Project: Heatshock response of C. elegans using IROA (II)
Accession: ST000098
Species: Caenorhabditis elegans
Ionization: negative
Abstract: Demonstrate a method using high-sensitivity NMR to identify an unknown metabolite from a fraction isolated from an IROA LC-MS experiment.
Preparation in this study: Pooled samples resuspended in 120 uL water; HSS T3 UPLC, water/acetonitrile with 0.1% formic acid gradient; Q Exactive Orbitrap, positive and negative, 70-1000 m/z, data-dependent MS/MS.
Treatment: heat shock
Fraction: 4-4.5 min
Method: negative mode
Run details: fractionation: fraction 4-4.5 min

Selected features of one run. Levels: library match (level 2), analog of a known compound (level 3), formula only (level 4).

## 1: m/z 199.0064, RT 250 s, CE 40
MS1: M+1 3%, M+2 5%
199.0066; 100 C8H7O4S- precursor,
197.0689; 2,
183.0488; 52,
182.0460; 8,
155.1076; 1,
154.0633; 2,
142.9462; 2,
139.1124; 1,
139.0399; 23 C7H7O3- (loss of COS),
138.0365; 2,
137.0581; 2,
136.0495; 8,
135.0449; 65 C8H7O2- (loss of O2S),
93.0348; 2,
87.0455; 1,
79.9577; 6
Result: Ion C8H7O4S-, likely [M-H]- of C8H8O4S; structure open.
Structure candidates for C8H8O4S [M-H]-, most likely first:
4-acetylbenzenesulfonic acid, CC(=O)c1ccc(S(=O)(=O)O)cc1, p=36%
none of these, p=64%

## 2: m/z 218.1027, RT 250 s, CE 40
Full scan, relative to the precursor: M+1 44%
218.1026; 3 C9H16NO5- precursor,
147.0854; 19,
146.0819; 59 C6H12NO3- (loss of C3H4O2),
116.0716; 3 C5H10NO2-,
99.0456; 4 C5H7O2-,
89.0440; 15,
88.0406; 100 C3H6NO2-,
72.0534; 2,
72.0171; 2,
71.0501; 12 C4H7O-,
71.0137; 13 C3H3O2-
Result: Level 2: pantothenic acid | C9H17NO5 | [M-H]- | CC(C)(CO)C(O)C(=O)NCCC(=O)O

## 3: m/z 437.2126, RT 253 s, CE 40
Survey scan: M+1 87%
219.1062; 5,
218.1026; 13 C9H16NO5-,
147.0854; 7,
146.0819; 26 C6H12NO3-,
140.0477; 5,
139.0445; 3,
89.0440; 11,
88.0406; 100 C3H6NO2-,
71.0137; 9 C3H3O2-
Result: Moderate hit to pantothenic acid, C(O)C(C)(C)C(O)C(=O)NCCC(=O)O; C9H17NO5 as [2M-H]-. The formula is firmer than the structure.

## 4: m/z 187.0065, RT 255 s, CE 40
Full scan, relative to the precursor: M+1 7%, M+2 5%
187.0066; 9 C7H7O4S- precursor,
143.0711; 4,
127.0760; 2,
117.0555; 2,
87.0090; 2,
85.0296; 18 C4H5O2-,
82.9611; 3,
80.9652; 100 HO3S-,
79.9574; 3,
71.0137; 2,
59.0135; 4
Result: Ion C7H7O4S-, likely [M-H]- of C7H8O4S; structure open.

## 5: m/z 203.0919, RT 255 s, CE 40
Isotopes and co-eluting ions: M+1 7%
203.0919; 12 C9H15O5- precursor,
185.0450; 5,
160.1445; 6,
158.9503; 12,
158.1376; 3,
157.1342; 5,
141.0555; 5 C7H9O3- (loss of C2H6O2),
130.0871; 6,
125.0604; 17 C7H9O2- (loss of C2H6O3),
123.0813; 4 C8H11O- (loss of CH4O4),
123.0449; 15 C7H7O2- (loss of C2H8O3),
121.0293; 4 C7H5O2- (loss of C2H10O3),
115.0763; 12 C6H11O2- (loss of C3H4O3),
115.0400; 3,
101.0611; 4 C5H9O2-,
99.0457; 6 C5H7O2-,
97.0663; 13 C6H9O-,
97.0300; 4 C5H5O2-,
96.9606; 5,
87.0453; 11 C4H7O2-,
85.0296; 21 C4H5O2-,
80.9653; 5,
79.9574; 10,
73.0294; 6 C3H5O2-,
71.0503; 4,
71.0137; 17 C3H3O2-,
59.0135; 100 C2H3O2-,
57.0342; 11 C3H5O-
Result: Ion C9H15O5-, likely [M-H]- of C9H16O5; structure open.

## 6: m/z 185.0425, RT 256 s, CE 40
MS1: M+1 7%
143.0709; 7,
118.0589; 8,
117.0556; 100 C5H9O3- (loss of CHNaO2),
111.0088; 2,
108.9907; 5 C3H2NaO3- (loss of C3H8O2),
85.0296; 28 C4H5O2-,
80.9653; 9,
60.0169; 3,
59.0135; 75 C2H3O2-
Result: Ion C6H10NaO5-, likely [M-H+HCOONa]- of C5H10O3; structure open. This ion alone may not settle the call.

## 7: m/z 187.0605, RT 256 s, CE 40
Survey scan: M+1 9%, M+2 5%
187.0607; 7 C8H11O5- precursor,
143.0709; 20 C7H11O3- (loss of CO2),
127.0764; 3,
125.0971; 4,
125.0604; 7 C7H9O2- (loss of CH2O3),
121.0688; 7,
120.0657; 4,
119.0612; 2,
118.0589; 12,
117.0556; 52 C5H9O3- (loss of C3H2O2),
117.0191; 5 C4H5O4- (loss of C4H6O),
111.0088; 7 C5H3O3- (loss of C3H8O2),
109.0658; 2,
108.9907; 3,
100.9537; 4,
87.0453; 3,
87.0090; 4,
86.0329; 5,
85.0296; 100 C4H5O2-,
83.0503; 3,
80.9652; 24,
73.0295; 4,
71.0501; 3,
71.0137; 3,
61.0203; 5,
60.0169; 8,
59.0135; 58 C2H3O2-,
57.0342; 5 C3H5O-
Result: Ion C8H11O5-, likely [M-H]- of C8H12O5; structure open.

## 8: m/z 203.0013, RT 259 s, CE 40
201.0759; 7,
174.0024; 4,
158.9503; 21,
157.1338; 4,
139.0757; 8,
130.0869; 10,
128.0352; 20,
125.0604; 22,
124.0478; 4,
123.0811; 7,
123.0447; 59 C7H7O2- (loss of SO3),
121.0292; 12 C7H5O2- (loss of H2O3S),
115.0760; 27,
113.0243; 4,
99.0452; 13 C5H7O2-,
97.0664; 11,
97.0299; 4,
96.9606; 17 HO4S-,
87.0454; 8 C4H7O2-,
87.0091; 7 C3H3O3-,
85.0296; 34 C4H5O2-,
81.0347; 4,
79.9574; 10,
73.0294; 15 C3H5O2-,
71.0502; 10 C4H7O-,
71.0136; 22 C3H3O2-,
59.0135; 100 C2H3O2-,
57.0343; 9 C3H5O-
Result: Ion C7H7O5S-, likely [M-H]- of C7H8O5S; structure open.

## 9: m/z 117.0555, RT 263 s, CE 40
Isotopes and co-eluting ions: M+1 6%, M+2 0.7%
117.0555; 88 C5H9O3- precursor,
99.9263; 4,
88.0488; 5,
87.0453; 100 C4H7O2- (loss of CH2O),
85.0295; 3,
73.0294; 4,
71.0501; 34 C4H7O- (loss of CH2O2),
59.0135; 43 C2H3O2- (loss of C3H6O),
57.0342; 7 C3H5O- (loss of C2H4O2)
Result: Ion formula C5H9O3-; adduct and structure open.

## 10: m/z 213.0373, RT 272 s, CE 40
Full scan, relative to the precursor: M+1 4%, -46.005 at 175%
185.0302; 7,
168.0356; 7,
167.0321; 100 C6H8NaO4- (loss of CH2O2),
151.0371; 5 C6H8NaO3- (loss of CH2O3),
146.0540; 2,
145.0502; 30 C6H9O4- (loss of CHNaO2),
139.0373; 6 C5H8NaO3- (loss of C2H2O3),
127.0395; 3,
101.0611; 20 C5H9O2-,
100.9805; 3,
99.0460; 4 C5H7O2-,
83.0503; 18 C5H7O-,
61.9882; 3,
59.0137; 3
Result: Ion formula C7H10NaO6-; adduct and structure open. This ion alone may not settle the call.

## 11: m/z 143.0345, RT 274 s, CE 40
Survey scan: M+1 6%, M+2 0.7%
143.0346; 6 C6H7O4- precursor,
100.0490; 7,
99.0457; 100 C5H7O2- (loss of CO2)
Result: Ion C6H7O4-, likely [M-H]- of C6H8O4; structure open.
Structure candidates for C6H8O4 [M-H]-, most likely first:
Dihydromuconic acid, O=C(O)CC=CCC(=O)O, p=12%
2-methylideneglutaric acid, C=C(CCC(=O)O)C(=O)O, p=10%
dimethylmaleic acid, CC(C(=O)O)=C(C)C(=O)O, p=6%
3-Methylglutaconic acid, CC(=CC(=O)O)CC(=O)O, p=6%
none of these, p=66%

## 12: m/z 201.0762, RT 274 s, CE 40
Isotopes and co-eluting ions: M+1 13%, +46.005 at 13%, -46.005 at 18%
201.0763; 7 C9H13O5- precursor,
157.0861; 9 C8H13O3- (loss of CO2),
156.9547; 6,
156.1026; 7,
143.0711; 5 C7H11O3- (loss of C2H2O2),
143.0346; 43 C6H7O4- (loss of C3H6O),
142.0729; 4,
141.0555; 4 C7H9O3- (loss of C2H4O2),
140.9607; 4,
139.1125; 16,
139.0762; 5 C8H11O2- (loss of CH2O3),
116.9398; 9,
115.9321; 8,
115.0400; 15 C5H7O3- (loss of C4H6O2),
114.9385; 16,
112.9400; 20,
111.0811; 5 C7H11O- (loss of C2H2O4),
110.9106; 5,
103.9204; 4,
99.0456; 100 C5H7O2-,
98.9296; 5,
87.0454; 23 C4H7O2-,
87.0089; 7 C3H3O3-,
73.0294; 5 C3H5O2-,
71.0140; 6 C3H3O2-,
61.9881; 7,
59.0137; 17 C2H3O2-,
57.9755; 21
Result: Ion formula C9H13O5-; adduct and structure open.

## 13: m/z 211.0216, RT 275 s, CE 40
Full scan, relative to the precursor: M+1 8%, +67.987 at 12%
185.0298; 2,
157.0353; 3,
151.0373; 10,
144.0378; 2,
143.0346; 33 C6H7O4- (loss of CHNaO2),
137.0214; 2,
120.9389; 5,
106.9239; 3,
100.0490; 6,
99.0456; 100 C5H7O2-,
87.9255; 5
Result: Ion C7H8NaO6-, likely [M-H+HCOONa]- of C6H8O4; structure open. This ion alone may not settle the call.

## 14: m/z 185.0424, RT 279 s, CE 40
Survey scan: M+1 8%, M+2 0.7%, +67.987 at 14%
118.0589; 7,
117.0556; 100 C5H9O3- (loss of CHNaO2),
116.9285; 7,
97.0663; 3,
71.0501; 20 C4H7O-
Result: Ion C6H10NaO5-, likely [M-H+HCOONa]- of C5H10O3; structure open. Likely class: Fatty Acyls. This ion alone may not settle the call.

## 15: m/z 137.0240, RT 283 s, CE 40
137.0240; 26 C7H5O3- precursor,
135.0507; 8,
135.0304; 3,
134.8651; 18,
109.0406; 4,
106.9241; 2,
95.0255; 3,
94.9175; 10,
94.0384; 12,
94.0304; 4,
93.0349; 100 C6H5O- (loss of CO2),
92.9942; 3,
92.9203; 26,
92.0510; 23,
92.0259; 2,
87.9259; 2,
67.0301; 2,
65.9985; 3,
63.0057; 2
Result: Ion C7H5O3-, likely [M-H]- of C7H6O3; structure open.
Structure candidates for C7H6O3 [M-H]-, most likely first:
Salicylic acid, O=C(O)c1ccccc1O, p=19%
4-oxocyclohexa-2,5-diene-1-carboxylic acid, O=C1C=CC(C(=O)O)C=C1, p=18%
3-hydroxybenzoic acid, O=C(O)c1cccc(O)c1, p=4%
none of these, p=59%

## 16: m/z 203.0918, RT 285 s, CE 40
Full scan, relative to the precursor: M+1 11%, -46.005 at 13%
203.0920; 29 C9H15O5- precursor,
185.0817; 19 C9H13O4- (loss of H2O),
159.1026; 21 C8H15O3- (loss of CO2),
158.9506; 81,
157.0866; 5 C8H13O3- (loss of CH2O2),
156.9550; 8,
142.0951; 7,
141.0919; 100 C8H13O2- (loss of CH2O3),
139.1124; 4,
129.0558; 5 C6H9O3- (loss of C3H6O2),
123.0813; 15 C8H11O- (loss of CH4O4),
116.9398; 13,
114.9388; 16,
113.0972; 29 C7H13O- (loss of C2H2O4),
98.9297; 5,
87.0454; 7 C4H7O2-,
85.0660; 5 C5H9O-,
71.0502; 21 C4H7O-,
59.0137; 6 C2H3O2-,
57.9756; 16,
57.0344; 4
Result: Ion formula C9H15O5-; adduct and structure open.

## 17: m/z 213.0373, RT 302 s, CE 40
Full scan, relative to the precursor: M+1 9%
146.0541; 6,
145.0502; 93 C6H9O4- (loss of CHNaO2),
127.0402; 7 C6H7O3- (loss of CH3NaO3),
102.0648; 5,
101.0611; 100 C5H9O2-
Result: Ion formula C7H10NaO6-; adduct and structure open. This ion alone may not settle the call.

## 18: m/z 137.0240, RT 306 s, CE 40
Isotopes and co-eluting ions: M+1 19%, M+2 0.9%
137.0241; 15 C7H5O3- precursor,
94.0383; 18,
93.0349; 100 C6H5O- (loss of CO2)
Result: Ion C7H5O3-, likely [M-H]- of C7H6O3; structure open.
Structure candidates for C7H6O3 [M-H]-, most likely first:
Salicylic acid, O=C(O)c1ccccc1O, p=36%
4-Hydroxybenzoic acid, O=C(O)c1ccc(O)cc1, p=20%
3-hydroxybenzoic acid, O=C(O)c1cccc(O)c1, p=5%
none of these, p=39%

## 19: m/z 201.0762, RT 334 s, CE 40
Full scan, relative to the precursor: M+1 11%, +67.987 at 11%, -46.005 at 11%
201.0760; 3 C9H13O5- precursor,
139.1122; 5,
139.0761; 5 C8H11O2- (loss of CH2O3),
116.9397; 3,
116.0433; 3,
115.9321; 2,
115.0399; 100 C5H7O3- (loss of C4H6O2),
114.9384; 6,
113.9523; 2,
112.9400; 8,
111.0816; 7 C7H11O- (loss of C2H2O4),
98.9296; 2,
97.0299; 8 C5H5O2-,
71.0501; 29 C4H7O-,
59.0136; 3,
57.9753; 21
Result: Ion formula C9H13O5-; adduct and structure open.

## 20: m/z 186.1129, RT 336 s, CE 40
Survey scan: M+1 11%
186.1132; 33 C9H16NO3- precursor,
168.1025; 3,
142.1234; 8 C8H16NO- (loss of CO2),
141.0917; 10 C8H13O2- (loss of CH3NO),
126.1003; 10,
125.0969; 100 C8H13O- (loss of CH3NO2),
123.0811; 7 C8H11O- (loss of CH5NO2),
116.9283; 11,
97.0664; 10 C6H9O- (loss of C3H7NO2),
59.0137; 4,
57.0343; 4
Result: Ion formula C9H16NO3-; adduct and structure open.

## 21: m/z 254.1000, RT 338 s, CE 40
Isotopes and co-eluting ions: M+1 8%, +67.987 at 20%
208.0947; 25 C9H15NNaO3- (loss of CH2O2),
187.1168; 13,
186.1128; 100 C9H16NO3- (loss of CHNaO2),
167.1080; 16 C10H15O2- (loss of H2NNaO3),
125.0970; 97 C8H13O-,
124.9832; 52,
116.9282; 24,
78.9591; 21
Result: Ion formula C10H17NNaO5-; adduct and structure open. This ion alone may not settle the call.

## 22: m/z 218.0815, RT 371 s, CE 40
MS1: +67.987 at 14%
157.0868; 4,
156.0818; 3,
119.0692; 28,
118.0661; 100 C8H8N-,
88.0408; 3,
84.0443; 5,
83.0368; 4,
82.0299; 10 C4H4NO-,
71.0361; 3,
70.0297; 3
Result: Ion C12H12NO3-, likely [M-H]- of C12H13NO3; structure open.
Structure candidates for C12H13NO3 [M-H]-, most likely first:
3-phenyl-2-(prop-2-enoylamino)propanoic acid, C=CC(=O)NC(Cc1ccccc1)C(=O)O, p=17%
none of these, p=83%
